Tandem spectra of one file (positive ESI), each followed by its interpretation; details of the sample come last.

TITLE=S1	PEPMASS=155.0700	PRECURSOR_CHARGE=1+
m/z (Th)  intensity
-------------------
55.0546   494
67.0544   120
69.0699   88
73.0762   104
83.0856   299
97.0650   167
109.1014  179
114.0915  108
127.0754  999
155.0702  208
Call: The ion is C8H11O3+. Confidence 0.95. Elutes at 286 s. Energy setting: 40.
Annotated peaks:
  55.0546 C4H7+ (loss of C4H4O3)
  67.0544 C5H7+ (loss of C3H4O3)
  69.0699 C5H9+ (loss of C3H2O3)
  83.0856 C6H11+ (loss of C2O3)
  97.0650 C6H9O+ (loss of C2H2O2)
  127.0754 C7H11O2+ (loss of CO)
  155.0702 precursor

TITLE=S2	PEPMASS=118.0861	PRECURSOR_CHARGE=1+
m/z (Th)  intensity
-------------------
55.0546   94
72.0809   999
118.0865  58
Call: The ion is C5H12NO2+. Class: Carboxylic acids and derivatives. Confidence 1.00. Elutes at 281 s. Energy setting: 40.
Annotated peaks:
  55.0546 C4H7+ (loss of CH5NO2)
  72.0809 C4H10N+ (loss of CH2O2)
  118.0865 precursor

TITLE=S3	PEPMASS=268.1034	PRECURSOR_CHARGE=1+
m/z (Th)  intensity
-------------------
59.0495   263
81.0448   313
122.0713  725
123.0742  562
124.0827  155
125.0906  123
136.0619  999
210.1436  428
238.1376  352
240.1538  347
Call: C10H14N5O4+; most likely C10H13N5O4 as [M+H]+. No structure assigned. Confidence 0.92. Elutes at 288 s. Energy setting: 40.
Annotated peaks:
  59.0495 C3H7O+
  81.0448 C4H5N2+ (loss of C6H9N3O4)
  122.0713 C6H8N3+ (loss of C4H6N2O4)
  136.0619 C5H6N5+ (loss of C5H8O4)
Candidates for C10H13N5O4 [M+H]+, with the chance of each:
  Adenosine, Nc1ncnc2c1ncn2C1OC(CO)C(O)C1O 12%
  not listed 88%

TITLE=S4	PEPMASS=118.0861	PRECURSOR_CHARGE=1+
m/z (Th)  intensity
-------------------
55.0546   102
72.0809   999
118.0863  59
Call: The ion is C5H12NO2+. Confidence 1.00. Elutes at 269 s. Energy setting: 40.
Annotated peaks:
  55.0546 C4H7+ (loss of CH5NO2)
  72.0809 C4H10N+ (loss of CH2O2)
  118.0863 precursor

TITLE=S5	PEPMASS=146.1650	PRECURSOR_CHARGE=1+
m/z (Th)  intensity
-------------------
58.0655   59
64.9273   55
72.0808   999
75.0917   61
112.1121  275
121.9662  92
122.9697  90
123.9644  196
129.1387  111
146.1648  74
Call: [M+H]+, C7H19N3, NCCCCNCCCN, spermidine [level 2]. (Organonitrogen compounds). Elutes at 269 s. Energy setting: 40.
Annotated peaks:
  58.0655 C3H8N+ (loss of C4H12N2)
  72.0808 C4H10N+ (piece *CCCCN)
  75.0917 C3H11N2+ (loss of C4H9N)
  129.1387 C7H17N2+ (loss of NH3)
  146.1648 precursor

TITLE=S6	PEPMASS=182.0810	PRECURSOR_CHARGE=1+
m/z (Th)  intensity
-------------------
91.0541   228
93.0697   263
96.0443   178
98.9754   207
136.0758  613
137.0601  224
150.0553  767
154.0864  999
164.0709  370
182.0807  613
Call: The ion is C9H12NO3+. Confidence 1.00. Elutes at 284 s. Energy setting: 40.
Annotated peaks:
  91.0541 C7H7+ (loss of C2H5NO3)
  93.0697 C7H9+ (loss of C2H3NO3)
  96.0443 C5H6NO+ (loss of C4H6O2)
  136.0758 C8H10NO+ (loss of CH2O2)
  137.0601 C8H9O2+ (loss of CH3NO)
  150.0553 C8H8NO2+ (loss of CH4O)
  154.0864 C8H12NO2+ (loss of CO)
  164.0709 C9H10NO2+ (loss of H2O)
  182.0807 precursor

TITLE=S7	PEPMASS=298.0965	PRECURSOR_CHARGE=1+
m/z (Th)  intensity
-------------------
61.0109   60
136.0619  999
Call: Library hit: 5'-methylthioadenosine; C11H15N5O3S; [M+H]+; CSCC1OC(n2cnc3c(N)ncnc32)C(O)C1O. Elutes at 278 s. Energy setting: 40.
Annotated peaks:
  61.0109 C2H5S+
  136.0619 C5H6N5+ protonated adenine

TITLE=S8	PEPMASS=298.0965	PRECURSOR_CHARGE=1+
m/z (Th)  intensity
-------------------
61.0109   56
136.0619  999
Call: C11H15N5O3S, seen as [M+H]+; assigned to 5'-methylthioadenosine, CSCC1OC(n2cnc3c(N)ncnc32)C(O)C1O. Confidence 0.96. Elutes at 289 s. Energy setting: 40.
Annotated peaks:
  61.0109 C2H5S+
  136.0619 C5H6N5+ protonated adenine
Candidates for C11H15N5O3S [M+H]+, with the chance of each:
  5'-methylthioadenosine, CSCC1OC(n2cnc3c(N)ncnc32)C(O)C1O 96%
  not listed 4%

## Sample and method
Sample origin: Mus musculus
Instrument: Thermo Q Exactive Plus Orbitrap
Material: bone marrow-derived macrophages
Treatment: IL-4
Time: 16 hours
Dose: 20 ng/mL
Genotype: wild type
Sample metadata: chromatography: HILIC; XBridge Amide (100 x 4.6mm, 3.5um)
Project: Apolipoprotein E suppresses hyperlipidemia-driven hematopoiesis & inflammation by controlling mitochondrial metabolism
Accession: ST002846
